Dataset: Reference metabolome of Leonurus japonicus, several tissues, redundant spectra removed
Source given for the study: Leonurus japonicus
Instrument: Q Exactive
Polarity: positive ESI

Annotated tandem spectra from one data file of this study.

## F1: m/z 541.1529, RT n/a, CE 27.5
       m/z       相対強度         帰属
   181.049          4
   182.053          3
   185.042          2
   217.047          4
   379.100        100 C16H20NaO9+ (C6H10O5 lost)
   380.102          4
   541.153         23 precursor
ID: Ion C22H30NaO14+, likely [M+Na]+ of C22H30O14; structure open.

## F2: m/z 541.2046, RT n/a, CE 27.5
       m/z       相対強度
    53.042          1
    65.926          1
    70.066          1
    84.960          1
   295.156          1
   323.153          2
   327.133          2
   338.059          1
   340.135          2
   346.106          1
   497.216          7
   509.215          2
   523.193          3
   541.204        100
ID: No annotation.

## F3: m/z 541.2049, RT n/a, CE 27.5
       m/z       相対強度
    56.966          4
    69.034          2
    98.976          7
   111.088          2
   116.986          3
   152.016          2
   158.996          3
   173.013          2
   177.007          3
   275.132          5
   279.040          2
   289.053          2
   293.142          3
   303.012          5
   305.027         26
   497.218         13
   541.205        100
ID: Unassigned.

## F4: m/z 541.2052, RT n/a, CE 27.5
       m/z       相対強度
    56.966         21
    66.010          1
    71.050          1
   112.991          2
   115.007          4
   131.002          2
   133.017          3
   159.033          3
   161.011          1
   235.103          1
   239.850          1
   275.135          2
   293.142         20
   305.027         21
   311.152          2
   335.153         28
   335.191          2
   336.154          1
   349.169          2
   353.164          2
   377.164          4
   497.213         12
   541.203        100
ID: No annotation.

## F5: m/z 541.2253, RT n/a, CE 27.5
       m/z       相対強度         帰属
    69.896          2
    69.899          2
    70.066          1
    93.070          1
   105.070          2
   189.091          2
   203.053          2
   243.047          2
   245.063          6 C8H14NaO7+
   259.098          3 C15H15O4+
   275.161         12 C15H24NaO3+
   277.107          6 C15H17O5+
   277.176          5
   287.037         13 C9H12NaO9+
   289.053         68 C9H14NaO9+
   290.056          2
   293.173          3 C15H26NaO4+
   455.223          3
   497.236         20 C23H38NaO10+ (CO2 lost)
   525.158          2
   541.225        100 precursor
ID: Ion C24H38NaO12+, likely [M+Na]+ of C24H38O12; structure open.
